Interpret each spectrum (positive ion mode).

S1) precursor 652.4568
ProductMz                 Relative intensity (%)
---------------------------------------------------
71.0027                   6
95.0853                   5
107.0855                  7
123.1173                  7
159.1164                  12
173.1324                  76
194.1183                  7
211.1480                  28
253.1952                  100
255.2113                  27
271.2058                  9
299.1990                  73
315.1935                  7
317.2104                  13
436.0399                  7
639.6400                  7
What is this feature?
Ion C40H62NO6+, likely [M+NH4]+ of C40H58O6; structure open. Confidence 0.96. Retention 5.7 min.
Annotated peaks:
  95.0853 C7H11+
  107.0855 C8H11+
  123.1173 C9H15+
  159.1164 C12H15+
  173.1324 C13H17+
  194.1183 C11H16NO2+
  211.1480 C16H19+
  253.1952 C19H25+
  255.2113 C19H27+
  271.2058 C19H27O+
  299.1990 C20H27O2+
  317.2104 C20H29O3+

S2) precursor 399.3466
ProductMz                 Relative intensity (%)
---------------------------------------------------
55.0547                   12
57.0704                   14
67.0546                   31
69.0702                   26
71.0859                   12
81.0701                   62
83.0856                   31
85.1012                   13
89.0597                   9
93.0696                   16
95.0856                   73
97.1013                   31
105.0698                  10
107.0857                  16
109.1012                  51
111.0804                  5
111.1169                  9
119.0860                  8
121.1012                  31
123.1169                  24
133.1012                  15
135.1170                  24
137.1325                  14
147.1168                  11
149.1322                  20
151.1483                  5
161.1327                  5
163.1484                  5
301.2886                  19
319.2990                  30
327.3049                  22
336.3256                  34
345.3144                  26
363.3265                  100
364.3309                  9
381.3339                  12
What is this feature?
Level 3: related to FA 18:1;O2, with +C6H12 (+84.0939 Da). Likely C24H46O4, observed as [M+H]+. The link is tentative. Retention 4.9 min.
Annotated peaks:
  55.0547 C4H7+
  57.0704 C4H9+
  67.0546 C5H7+
  69.0702 C5H9+
  71.0859 C5H11+
  81.0701 C6H9+
  83.0856 C6H11+
  85.1012 C6H13+
  93.0696 C7H9+
  95.0856 C7H11+
  97.1013 C7H13+
  107.0857 C8H11+
  109.1012 C8H13+
  119.0860 C9H11+
  121.1012 C9H13+
  123.1169 C9H15+
  133.1012 C10H13+
  135.1170 C10H15+
  137.1325 C10H17+
  147.1168 C11H15+
  149.1322 C11H17+
  151.1483 C11H19+
  161.1327 C12H17+
  163.1484 C12H19+
  327.3049 C24H39+ loss of H8O4
  345.3144 C24H41O+ loss of 3 H2O
  363.3265 C24H43O2+ loss of 2 H2O

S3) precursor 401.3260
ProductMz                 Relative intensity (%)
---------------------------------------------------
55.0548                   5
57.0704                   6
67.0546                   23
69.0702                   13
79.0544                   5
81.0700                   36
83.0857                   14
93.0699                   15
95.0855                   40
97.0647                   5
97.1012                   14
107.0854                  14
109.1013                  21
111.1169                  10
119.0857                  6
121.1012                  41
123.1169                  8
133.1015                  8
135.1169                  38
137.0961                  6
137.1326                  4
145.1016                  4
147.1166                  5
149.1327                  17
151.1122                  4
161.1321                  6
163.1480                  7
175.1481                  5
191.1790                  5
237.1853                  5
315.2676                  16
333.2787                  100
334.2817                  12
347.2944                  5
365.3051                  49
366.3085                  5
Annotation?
Ion C23H45O5+, likely [M+H]+ of C23H44O5; structure open. Class: Fatty Acyls. Confidence 0.94. Retention 4.9 min.
Annotated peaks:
  55.0548 C4H7+
  57.0704 C4H9+
  67.0546 C5H7+
  69.0702 C5H9+
  79.0544 C6H7+
  81.0700 C6H9+
  83.0857 C6H11+
  93.0699 C7H9+
  95.0855 C7H11+
  97.0647 C6H9O+
  97.1012 C7H13+
  107.0854 C8H11+
  109.1013 C8H13+
  111.1169 C8H15+
  119.0857 C9H11+
  121.1012 C9H13+
  123.1169 C9H15+
  133.1015 C10H13+
  135.1169 C10H15+
  137.0961 C9H13O+
  137.1326 C10H17+
  145.1016 C11H13+
  147.1166 C11H15+
  149.1327 C11H17+
  151.1122 C10H15O+
  161.1321 C12H17+
  163.1480 C12H19+
  175.1481 C13H19+
  191.1790 C14H23+
  315.2676 C22H35O+ loss of CH10O4
  333.2787 C22H37O2+ loss of CH8O3
  347.2944 C23H39O2+ loss of 3 H2O
  365.3051 C23H41O3+ loss of 2 H2O

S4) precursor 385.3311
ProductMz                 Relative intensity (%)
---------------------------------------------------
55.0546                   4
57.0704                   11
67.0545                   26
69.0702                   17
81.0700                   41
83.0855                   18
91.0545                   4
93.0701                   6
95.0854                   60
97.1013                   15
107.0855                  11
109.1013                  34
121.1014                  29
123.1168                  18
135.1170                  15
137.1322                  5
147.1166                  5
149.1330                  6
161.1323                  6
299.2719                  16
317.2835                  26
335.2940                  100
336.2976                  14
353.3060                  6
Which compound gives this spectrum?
Ion C23H45O4+, likely [M+H]+ of C23H44O4; structure open. Confidence 0.80. Retention 5.2 min.
Annotated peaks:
  55.0546 C4H7+
  57.0704 C4H9+
  67.0545 C5H7+
  69.0702 C5H9+
  81.0700 C6H9+
  83.0855 C6H11+
  91.0545 C7H7+
  93.0701 C7H9+
  95.0854 C7H11+
  97.1013 C7H13+
  107.0855 C8H11+
  109.1013 C8H13+
  121.1014 C9H13+
  123.1168 C9H15+
  135.1170 C10H15+
  137.1322 C10H17+
  147.1166 C11H15+
  149.1330 C11H17+
  161.1323 C12H17+
  299.2719 C22H35+ loss of CH10O4
  317.2835 C22H37O+ loss of CH8O3
  335.2940 C22H39O2+ loss of CH6O2
  353.3060 C22H41O3+ loss of CH4O

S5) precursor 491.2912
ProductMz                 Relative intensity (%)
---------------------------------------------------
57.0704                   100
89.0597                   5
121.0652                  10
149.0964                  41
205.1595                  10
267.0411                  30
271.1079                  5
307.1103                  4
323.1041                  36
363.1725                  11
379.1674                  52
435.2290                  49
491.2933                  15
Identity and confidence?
Ion C28H44O5P+, likely [M+H]+ of C28H43O5P; structure open. Confidence 0.97. Retention 5.8 min.
Annotated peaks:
  57.0704 C4H9+
  121.0652 C8H9O+
  149.0964 C10H13O+
  205.1595 C14H21O+
  267.0411 C12H12O5P+
  271.1079 C13H20O4P+
  307.1103 C16H20O4P+
  323.1041 C16H20O5P+
  363.1725 C20H28O4P+
  379.1674 C20H28O5P+
  435.2290 C24H36O5P+ loss of C4H8
  491.2933 C28H44O5P+ (precursor)

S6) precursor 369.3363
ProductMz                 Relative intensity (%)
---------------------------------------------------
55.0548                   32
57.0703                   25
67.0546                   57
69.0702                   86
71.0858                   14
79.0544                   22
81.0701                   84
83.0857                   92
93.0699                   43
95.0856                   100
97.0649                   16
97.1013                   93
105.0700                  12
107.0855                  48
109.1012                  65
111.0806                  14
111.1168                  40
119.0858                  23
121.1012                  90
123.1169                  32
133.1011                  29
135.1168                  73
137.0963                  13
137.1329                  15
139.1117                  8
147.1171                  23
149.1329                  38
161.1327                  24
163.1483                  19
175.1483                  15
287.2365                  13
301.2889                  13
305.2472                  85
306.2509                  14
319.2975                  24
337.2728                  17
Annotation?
The ion is C23H45O3+. Confidence 0.98. Retention 5.1 min.
Annotated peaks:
  55.0548 C4H7+
  57.0703 C4H9+
  67.0546 C5H7+
  69.0702 C5H9+
  71.0858 C5H11+
  79.0544 C6H7+
  81.0701 C6H9+
  83.0857 C6H11+
  93.0699 C7H9+
  95.0856 C7H11+
  97.0649 C6H9O+
  97.1013 C7H13+
  105.0700 C8H9+
  107.0855 C8H11+
  109.1012 C8H13+
  111.0806 C7H11O+
  111.1168 C8H15+
  119.0858 C9H11+
  121.1012 C9H13+
  123.1169 C9H15+
  133.1011 C10H13+
  135.1168 C10H15+
  137.0963 C9H13O+
  137.1329 C10H17+
  139.1117 C9H15O+
  147.1171 C11H15+
  149.1329 C11H17+
  161.1327 C12H17+
  163.1483 C12H19+
  175.1483 C13H19+
  301.2889 C22H37+ loss of CH8O3

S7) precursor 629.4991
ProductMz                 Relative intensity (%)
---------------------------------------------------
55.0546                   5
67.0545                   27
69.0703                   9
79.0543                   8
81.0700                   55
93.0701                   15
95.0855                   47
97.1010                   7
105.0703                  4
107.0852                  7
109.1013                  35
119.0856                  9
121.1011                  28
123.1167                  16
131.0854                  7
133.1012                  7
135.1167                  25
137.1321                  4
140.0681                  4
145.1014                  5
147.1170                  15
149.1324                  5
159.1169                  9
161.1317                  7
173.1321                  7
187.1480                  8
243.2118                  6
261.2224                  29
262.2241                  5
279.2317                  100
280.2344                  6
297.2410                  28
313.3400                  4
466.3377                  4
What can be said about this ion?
The ion is C36H69O8+. Class: Fatty Acyls. Confidence 0.92. Retention 4.8 min.
Annotated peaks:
  55.0546 C4H7+
  67.0545 C5H7+
  69.0703 C5H9+
  79.0543 C6H7+
  81.0700 C6H9+
  93.0701 C7H9+
  95.0855 C7H11+
  97.1010 C7H13+
  105.0703 C8H9+
  107.0852 C8H11+
  109.1013 C8H13+
  119.0856 C9H11+
  121.1011 C9H13+
  123.1167 C9H15+
  131.0854 C10H11+
  133.1012 C10H13+
  135.1167 C10H15+
  137.1321 C10H17+
  145.1014 C11H13+
  147.1170 C11H15+
  149.1324 C11H17+
  159.1169 C12H15+
  161.1317 C12H17+
  173.1321 C13H17+
  187.1480 C14H19+
  243.2118 C18H27+
  261.2224 C18H29O+
  279.2317 C18H31O2+
  297.2410 C18H33O3+

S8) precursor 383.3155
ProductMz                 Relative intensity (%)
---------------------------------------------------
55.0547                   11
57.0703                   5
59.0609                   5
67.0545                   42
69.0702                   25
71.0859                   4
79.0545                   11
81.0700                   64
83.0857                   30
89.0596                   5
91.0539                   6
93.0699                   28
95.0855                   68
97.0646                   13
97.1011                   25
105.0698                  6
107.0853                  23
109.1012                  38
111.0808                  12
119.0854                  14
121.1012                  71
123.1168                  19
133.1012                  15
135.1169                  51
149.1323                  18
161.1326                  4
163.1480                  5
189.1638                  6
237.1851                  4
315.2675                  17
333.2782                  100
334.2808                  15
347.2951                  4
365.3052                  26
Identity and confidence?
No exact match. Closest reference: FA 18:1;O methyl ester ([M+H-H2O]+ 295.2632), shifted by +88.0524 (+C4H8O2). Ion formula C23H43O4+. The formula is firmer than the structure. Retention 4.9 min.
Annotated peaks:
  55.0547 C4H7+
  57.0703 C4H9+
  67.0545 C5H7+
  69.0702 C5H9+
  71.0859 C5H11+
  79.0545 C6H7+
  81.0700 C6H9+
  83.0857 C6H11+
  91.0539 C7H7+
  93.0699 C7H9+
  95.0855 C7H11+
  97.0646 C6H9O+
  97.1011 C7H13+
  105.0698 C8H9+
  107.0853 C8H11+
  109.1012 C8H13+
  111.0808 C7H11O+
  119.0854 C9H11+
  121.1012 C9H13+
  123.1168 C9H15+
  133.1012 C10H13+
  135.1169 C10H15+
  149.1323 C11H17+
  161.1326 C12H17+
  163.1480 C12H19+
  189.1638 C14H21+
  237.1851 C15H25O2+
  333.2782 C22H37O2+ loss of CH6O2

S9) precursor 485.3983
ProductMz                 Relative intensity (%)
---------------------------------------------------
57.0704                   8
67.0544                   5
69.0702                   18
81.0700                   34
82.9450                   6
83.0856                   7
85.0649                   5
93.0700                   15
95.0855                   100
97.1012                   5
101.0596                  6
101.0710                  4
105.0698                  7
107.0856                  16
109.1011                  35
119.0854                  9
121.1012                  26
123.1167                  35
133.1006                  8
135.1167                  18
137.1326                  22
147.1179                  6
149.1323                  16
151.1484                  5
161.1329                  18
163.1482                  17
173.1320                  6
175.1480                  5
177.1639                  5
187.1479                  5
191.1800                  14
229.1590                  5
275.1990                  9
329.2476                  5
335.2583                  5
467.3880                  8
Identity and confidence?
Ion C32H53O3+, likely [M+H]+ of C32H52O3; structure open. Class: Prenol lipids. Confidence 0.92. Retention 5.6 min.
Ranked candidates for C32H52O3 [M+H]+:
  CC(=O)OC1CCC2(C)C(CCC3(C)C2CCC2C4C5OCC4(CCC5(C)C)CCC23C)C1(C)C, p=0.07
  CC(=O)OC1CCC2(C)C3=C(CCC2C1(C)C)C1(C)CCC(C(C)CCC(=O)C(C)C)C1(C)CC3, p=0.06
  CC(=O)OC1CCC23CC24CCC2(C)C(C(C)CCC(=O)C(C)C)CCC2(C)C4CCC3C1(C)C, p=0.03
  CC(=O)OC1CC(C)(C)C2CCC3(C)C(CCC4C5C6OCC5(CCC6(C)C)CCC43C)C2(C)C1, p=0.03
  something else, p=0.81
Annotated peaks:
  57.0704 C4H9+
  67.0544 C5H7+
  69.0702 C5H9+
  81.0700 C6H9+
  83.0856 C6H11+
  85.0649 C5H9O+
  93.0700 C7H9+
  95.0855 C7H11+
  97.1012 C7H13+
  101.0596 C5H9O2+
  105.0698 C8H9+
  107.0856 C8H11+
  109.1011 C8H13+
  119.0854 C9H11+
  121.1012 C9H13+
  123.1167 C9H15+
  133.1006 C10H13+
  135.1167 C10H15+
  137.1326 C10H17+
  147.1179 C11H15+
  149.1323 C11H17+
  151.1484 C11H19+
  161.1329 C12H17+
  163.1482 C12H19+
  173.1320 C13H17+
  175.1480 C13H19+
  177.1639 C13H21+
  187.1479 C14H19+
  191.1800 C14H23+
  229.1590 C16H21O+
  275.1990 C18H27O2+
  329.2476 C22H33O2+
  335.2583 C21H35O3+
  467.3880 C32H51O2+ loss of H2O

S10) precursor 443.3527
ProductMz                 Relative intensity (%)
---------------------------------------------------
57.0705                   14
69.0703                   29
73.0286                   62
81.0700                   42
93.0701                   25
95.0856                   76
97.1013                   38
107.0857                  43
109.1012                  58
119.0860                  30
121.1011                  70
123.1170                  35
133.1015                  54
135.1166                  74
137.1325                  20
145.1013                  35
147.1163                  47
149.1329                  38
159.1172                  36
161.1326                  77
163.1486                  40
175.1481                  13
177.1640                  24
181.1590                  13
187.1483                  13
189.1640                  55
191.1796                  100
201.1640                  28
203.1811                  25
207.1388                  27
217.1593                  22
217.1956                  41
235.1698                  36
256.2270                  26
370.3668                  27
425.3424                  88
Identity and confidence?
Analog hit: 22-Hydoxy-2-hopen-1-one | CC(C)(O)C1CCC2(C)C1CCC1(C)C2CCC2C3(C)C(=O)C=CC(C)(C)C3CCC21C | [M+H]+ | delta +1.9793 | +O -CH2. Likely C29H46O3, observed as [M+H]+. Treat the relationship as a lead only. Retention 5.0 min.
Annotated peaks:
  69.0703 C5H9+
  81.0700 C6H9+
  93.0701 C7H9+
  95.0856 C7H11+
  107.0857 C8H11+
  109.1012 C8H13+
  119.0860 C9H11+
  121.1011 C9H13+
  123.1170 C9H15+
  133.1015 C10H13+
  135.1166 C10H15+
  137.1325 C10H17+
  145.1013 C11H13+
  147.1163 C11H15+
  149.1329 C11H17+
  159.1172 C12H15+
  161.1326 C12H17+
  163.1486 C12H19+
  175.1481 C13H19+
  177.1640 C13H21+
  187.1483 C14H19+
  189.1640 C14H21+
  191.1796 C14H23+
  201.1640 C15H21+
  217.1593 C15H21O+
  217.1956 C16H25+
  235.1698 C15H23O2+
  425.3424 C29H45O2+ loss of H2O

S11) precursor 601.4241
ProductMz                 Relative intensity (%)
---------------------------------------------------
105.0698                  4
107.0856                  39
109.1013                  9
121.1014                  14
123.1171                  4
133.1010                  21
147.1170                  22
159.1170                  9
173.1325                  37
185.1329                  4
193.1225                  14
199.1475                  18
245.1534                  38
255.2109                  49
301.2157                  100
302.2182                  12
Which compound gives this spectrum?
The ion is C40H57O4+. Confidence 0.96. Retention 5.8 min.
Annotated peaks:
  105.0698 C8H9+
  107.0856 C8H11+
  109.1013 C8H13+
  121.1014 C9H13+
  123.1171 C9H15+
  133.1010 C10H13+
  147.1170 C11H15+
  159.1170 C12H15+
  173.1325 C13H17+
  185.1329 C14H17+
  193.1225 C12H17O2+
  199.1475 C15H19+
  245.1534 C16H21O2+
  255.2109 C19H27+
  301.2157 C20H29O2+

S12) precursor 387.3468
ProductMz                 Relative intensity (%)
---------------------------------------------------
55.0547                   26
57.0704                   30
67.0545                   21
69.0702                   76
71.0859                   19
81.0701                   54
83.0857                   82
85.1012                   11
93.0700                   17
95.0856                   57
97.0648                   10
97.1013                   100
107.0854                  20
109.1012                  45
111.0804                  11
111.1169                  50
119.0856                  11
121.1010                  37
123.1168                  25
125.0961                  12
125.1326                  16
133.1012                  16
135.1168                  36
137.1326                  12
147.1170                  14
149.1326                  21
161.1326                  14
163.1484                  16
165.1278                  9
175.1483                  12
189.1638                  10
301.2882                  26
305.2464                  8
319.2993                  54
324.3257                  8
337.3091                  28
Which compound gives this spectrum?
The ion is C23H47O4+. This ion alone may not settle the call. Confidence 0.95. Retention 5.0 min.
Annotated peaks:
  55.0547 C4H7+
  57.0704 C4H9+
  67.0545 C5H7+
  69.0702 C5H9+
  71.0859 C5H11+
  81.0701 C6H9+
  83.0857 C6H11+
  85.1012 C6H13+
  93.0700 C7H9+
  95.0856 C7H11+
  97.0648 C6H9O+
  97.1013 C7H13+
  107.0854 C8H11+
  109.1012 C8H13+
  111.0804 C7H11O+
  111.1169 C8H15+
  119.0856 C9H11+
  121.1010 C9H13+
  123.1168 C9H15+
  125.0961 C8H13O+
  125.1326 C9H17+
  133.1012 C10H13+
  135.1168 C10H15+
  137.1326 C10H17+
  147.1170 C11H15+
  149.1326 C11H17+
  161.1326 C12H17+
  163.1484 C12H19+
  165.1278 C11H17O+
  175.1483 C13H19+
  189.1638 C14H21+
  301.2882 C22H37+ loss of CH10O4
  319.2993 C22H39O+ loss of CH8O3
  337.3091 C22H41O2+ loss of CH6O2

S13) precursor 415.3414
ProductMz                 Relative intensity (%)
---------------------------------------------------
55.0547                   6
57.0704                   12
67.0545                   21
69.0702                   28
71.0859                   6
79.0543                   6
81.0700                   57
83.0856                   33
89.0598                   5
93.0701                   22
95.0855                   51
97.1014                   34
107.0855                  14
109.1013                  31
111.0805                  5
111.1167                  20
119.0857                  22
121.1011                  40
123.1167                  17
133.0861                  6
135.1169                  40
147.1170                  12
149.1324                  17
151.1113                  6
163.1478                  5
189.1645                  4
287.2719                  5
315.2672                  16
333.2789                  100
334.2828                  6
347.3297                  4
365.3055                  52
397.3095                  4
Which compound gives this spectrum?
Ion C24H47O5+, likely [M+H]+ of C24H46O5; structure open. Class: Fatty Acyls. Confidence 0.98. Retention 5.5 min.
Annotated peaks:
  55.0547 C4H7+
  57.0704 C4H9+
  67.0545 C5H7+
  69.0702 C5H9+
  71.0859 C5H11+
  79.0543 C6H7+
  81.0700 C6H9+
  83.0856 C6H11+
  93.0701 C7H9+
  95.0855 C7H11+
  97.1014 C7H13+
  107.0855 C8H11+
  109.1013 C8H13+
  111.0805 C7H11O+
  111.1167 C8H15+
  119.0857 C9H11+
  121.1011 C9H13+
  123.1167 C9H15+
  135.1169 C10H15+
  147.1170 C11H15+
  149.1324 C11H17+
  151.1113 C10H15O+
  163.1478 C12H19+
  189.1645 C14H21+
  287.2719 C21H35+
  315.2672 C22H35O+
  333.2789 C22H37O2+ loss of C2H10O3
  365.3055 C23H41O3+ loss of CH6O2

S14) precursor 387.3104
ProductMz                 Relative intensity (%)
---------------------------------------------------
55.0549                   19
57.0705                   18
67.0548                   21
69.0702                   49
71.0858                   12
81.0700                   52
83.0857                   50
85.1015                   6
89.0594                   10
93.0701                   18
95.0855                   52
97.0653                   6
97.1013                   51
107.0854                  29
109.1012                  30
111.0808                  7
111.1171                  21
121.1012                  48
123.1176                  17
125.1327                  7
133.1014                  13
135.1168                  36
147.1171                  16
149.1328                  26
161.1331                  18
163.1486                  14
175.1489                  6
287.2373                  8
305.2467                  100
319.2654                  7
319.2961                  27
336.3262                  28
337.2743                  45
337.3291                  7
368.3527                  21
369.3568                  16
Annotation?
Ion C22H43O5+, likely [M+H]+ of C22H42O5; structure open. Class: Fatty Acyls. Confidence 0.97. Retention 5.1 min.
Annotated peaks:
  55.0549 C4H7+
  57.0705 C4H9+
  67.0548 C5H7+
  69.0702 C5H9+
  71.0858 C5H11+
  81.0700 C6H9+
  83.0857 C6H11+
  85.1015 C6H13+
  93.0701 C7H9+
  95.0855 C7H11+
  97.0653 C6H9O+
  97.1013 C7H13+
  107.0854 C8H11+
  109.1012 C8H13+
  111.0808 C7H11O+
  111.1171 C8H15+
  121.1012 C9H13+
  123.1176 C9H15+
  125.1327 C9H17+
  133.1014 C10H13+
  135.1168 C10H15+
  147.1171 C11H15+
  149.1328 C11H17+
  161.1331 C12H17+
  163.1486 C12H19+
  175.1489 C13H19+
  287.2373 C20H31O+
  305.2467 C20H33O2+ loss of C2H10O3
  337.2743 C21H37O3+ loss of CH6O2

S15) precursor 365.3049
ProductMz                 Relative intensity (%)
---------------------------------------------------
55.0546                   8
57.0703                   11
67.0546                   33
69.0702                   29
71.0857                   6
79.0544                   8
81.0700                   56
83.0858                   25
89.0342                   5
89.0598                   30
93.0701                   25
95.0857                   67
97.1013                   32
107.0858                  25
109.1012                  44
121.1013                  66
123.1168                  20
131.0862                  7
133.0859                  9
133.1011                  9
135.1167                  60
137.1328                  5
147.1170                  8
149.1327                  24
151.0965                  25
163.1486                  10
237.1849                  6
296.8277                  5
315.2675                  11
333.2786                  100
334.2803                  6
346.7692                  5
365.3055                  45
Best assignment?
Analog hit: FA 18:1;O methyl ester | [M+H-H2O]+ | delta +70.0419 | +C4H6O. That gives C23H41O3+. The link is tentative. Retention 4.9 min.
Annotated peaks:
  55.0546 C4H7+
  57.0703 C4H9+
  67.0546 C5H7+
  69.0702 C5H9+
  71.0857 C5H11+
  79.0544 C6H7+
  81.0700 C6H9+
  83.0858 C6H11+
  93.0701 C7H9+
  95.0857 C7H11+
  97.1013 C7H13+
  107.0858 C8H11+
  109.1012 C8H13+
  121.1013 C9H13+
  123.1168 C9H15+
  133.1011 C10H13+
  135.1167 C10H15+
  137.1328 C10H17+
  147.1170 C11H15+
  149.1327 C11H17+
  163.1486 C12H19+
  315.2675 C22H35O+ loss of CH6O2
  333.2786 C22H37O2+ loss of CH4O
  365.3055 C23H41O3+ (precursor)

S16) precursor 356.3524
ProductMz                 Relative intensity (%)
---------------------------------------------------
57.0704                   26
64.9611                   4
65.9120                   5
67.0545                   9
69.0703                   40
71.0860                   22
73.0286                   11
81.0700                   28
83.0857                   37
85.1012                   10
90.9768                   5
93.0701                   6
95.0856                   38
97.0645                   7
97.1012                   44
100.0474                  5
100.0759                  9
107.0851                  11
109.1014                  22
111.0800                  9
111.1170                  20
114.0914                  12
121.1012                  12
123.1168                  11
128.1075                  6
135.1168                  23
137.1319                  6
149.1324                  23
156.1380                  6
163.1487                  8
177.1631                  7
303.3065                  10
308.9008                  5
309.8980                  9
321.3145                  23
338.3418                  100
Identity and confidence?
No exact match. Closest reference: FA 22:1 ([M+H]+ 339.3258), shifted by +17.0265 (+H3N). That gives C22H46NO2+. Likely change: ammonia added, most simply the ammonium adduct of the same compound. The scaffold is a hypothesis. Retention 5.3 min.
Annotated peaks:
  57.0704 C4H9+
  67.0545 C5H7+
  69.0703 C5H9+
  71.0860 C5H11+
  81.0700 C6H9+
  83.0857 C6H11+
  85.1012 C6H13+
  93.0701 C7H9+
  95.0856 C7H11+
  97.0645 C6H9O+
  97.1012 C7H13+
  107.0851 C8H11+
  109.1014 C8H13+
  111.0800 C7H11O+
  111.1170 C8H15+
  114.0914 C6H12NO+
  121.1012 C9H13+
  123.1168 C9H15+
  128.1075 C7H14NO+
  135.1168 C10H15+
  137.1319 C10H17+
  149.1324 C11H17+
  163.1487 C12H19+
  177.1631 C13H21+
  303.3065 C22H39+ loss of 2 H2O + NH3
  321.3145 C22H41O+ loss of H2O + NH3
  338.3418 C22H44NO+ loss of H2O

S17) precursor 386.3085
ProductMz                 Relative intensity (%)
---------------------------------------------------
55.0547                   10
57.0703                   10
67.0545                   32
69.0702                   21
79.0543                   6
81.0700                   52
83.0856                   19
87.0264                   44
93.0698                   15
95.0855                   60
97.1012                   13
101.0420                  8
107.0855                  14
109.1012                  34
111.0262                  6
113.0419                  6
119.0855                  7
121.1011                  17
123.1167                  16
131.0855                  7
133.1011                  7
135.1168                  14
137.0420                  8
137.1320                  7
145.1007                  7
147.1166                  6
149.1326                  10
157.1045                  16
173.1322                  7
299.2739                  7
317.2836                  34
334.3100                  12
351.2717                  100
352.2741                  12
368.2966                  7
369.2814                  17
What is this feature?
Level 4: C22H44NO2S+. Retention 4.8 min.
Annotated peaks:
  55.0547 C4H7+
  57.0703 C4H9+
  67.0545 C5H7+
  69.0702 C5H9+
  79.0543 C6H7+
  81.0700 C6H9+
  83.0856 C6H11+
  87.0264 C4H7S+
  93.0698 C7H9+
  95.0855 C7H11+
  97.1012 C7H13+
  101.0420 C5H9S+
  107.0855 C8H11+
  109.1012 C8H13+
  111.0262 C6H7S+
  113.0419 C6H9S+
  119.0855 C9H11+
  121.1011 C9H13+
  123.1167 C9H15+
  131.0855 C10H11+
  133.1011 C10H13+
  135.1168 C10H15+
  137.0420 C8H9S+
  137.1320 C10H17+
  145.1007 C11H13+
  147.1166 C11H15+
  149.1326 C11H17+
  157.1045 C9H17S+
  173.1322 C13H17+
  299.2739 C22H35+ loss of H9NO2S
  317.2836 C22H37O+ loss of H7NOS
  334.3100 C22H40NO+ loss of H4OS
  351.2717 C22H39OS+ loss of H2O + NH3
  368.2966 C22H42NOS+ loss of H2O
  369.2814 C22H41O2S+ loss of NH3

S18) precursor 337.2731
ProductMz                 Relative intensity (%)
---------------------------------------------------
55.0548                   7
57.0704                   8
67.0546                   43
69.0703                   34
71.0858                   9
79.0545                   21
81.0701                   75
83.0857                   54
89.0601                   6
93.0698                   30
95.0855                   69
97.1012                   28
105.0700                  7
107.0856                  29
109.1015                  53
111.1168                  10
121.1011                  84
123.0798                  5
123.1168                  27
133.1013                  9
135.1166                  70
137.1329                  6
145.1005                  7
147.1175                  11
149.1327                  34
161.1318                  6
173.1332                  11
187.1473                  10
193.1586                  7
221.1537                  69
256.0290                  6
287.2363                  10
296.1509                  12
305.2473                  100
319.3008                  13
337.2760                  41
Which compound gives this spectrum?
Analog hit: FA 18:2;O methyl ester | [M+H-H2O]+ | delta +44.0262 | +C2H4O. That gives C21H37O3+. Treat the relationship as a lead only. May be an in-source fragment of S14. Retention 5.1 min.
Annotated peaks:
  55.0548 C4H7+
  57.0704 C4H9+
  67.0546 C5H7+
  69.0703 C5H9+
  79.0545 C6H7+
  81.0701 C6H9+
  83.0857 C6H11+
  93.0698 C7H9+
  95.0855 C7H11+
  107.0856 C8H11+
  109.1015 C8H13+
  121.1011 C9H13+
  123.0798 C8H11O+
  123.1168 C9H15+
  133.1013 C10H13+
  135.1166 C10H15+
  137.1329 C10H17+
  145.1005 C11H13+
  147.1175 C11H15+
  149.1327 C11H17+
  161.1318 C12H17+
  173.1332 C13H17+
  193.1586 C13H21O+
  221.1537 C14H21O2+
  287.2363 C20H31O+ loss of CH6O2
  305.2473 C20H33O2+ loss of CH4O
  337.2760 C21H37O3+ (precursor)

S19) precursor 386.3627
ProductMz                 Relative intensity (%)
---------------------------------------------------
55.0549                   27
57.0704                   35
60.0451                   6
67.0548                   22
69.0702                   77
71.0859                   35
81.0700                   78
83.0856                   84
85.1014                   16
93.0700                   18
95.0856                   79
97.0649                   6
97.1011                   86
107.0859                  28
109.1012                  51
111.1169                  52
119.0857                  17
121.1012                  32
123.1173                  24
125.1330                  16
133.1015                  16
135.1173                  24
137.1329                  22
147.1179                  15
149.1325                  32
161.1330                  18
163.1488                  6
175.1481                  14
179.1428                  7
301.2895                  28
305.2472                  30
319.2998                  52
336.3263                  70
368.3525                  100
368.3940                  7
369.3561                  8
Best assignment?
The ion is C23H48NO3+. Class: Fatty Acyls. Confidence 0.99. Retention 5.1 min.
Annotated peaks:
  55.0549 C4H7+
  57.0704 C4H9+
  60.0451 C2H6NO+
  67.0548 C5H7+
  69.0702 C5H9+
  71.0859 C5H11+
  81.0700 C6H9+
  83.0856 C6H11+
  85.1014 C6H13+
  93.0700 C7H9+
  95.0856 C7H11+
  97.0649 C6H9O+
  97.1011 C7H13+
  107.0859 C8H11+
  109.1012 C8H13+
  111.1169 C8H15+
  119.0857 C9H11+
  121.1012 C9H13+
  123.1173 C9H15+
  125.1330 C9H17+
  133.1015 C10H13+
  135.1173 C10H15+
  137.1329 C10H17+
  149.1325 C11H17+
  161.1330 C12H17+
  163.1488 C12H19+
  175.1481 C13H19+
  179.1428 C12H19O+
  301.2895 C22H37+ loss of CH11NO3
  319.2998 C22H39O+ loss of CH9NO2
  336.3263 C22H42NO+ loss of CH6O2
  368.3525 C23H46NO2+ loss of H2O

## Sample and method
Source given for the study: environmental samples
Mass spectrometer: Q Exactive
Preparation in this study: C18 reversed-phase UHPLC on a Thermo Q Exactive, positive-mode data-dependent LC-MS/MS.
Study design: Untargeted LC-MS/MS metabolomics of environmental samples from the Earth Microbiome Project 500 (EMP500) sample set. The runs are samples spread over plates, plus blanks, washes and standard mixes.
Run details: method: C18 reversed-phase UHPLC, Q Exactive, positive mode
Data set: EMP 500 Metabolomics
Accession: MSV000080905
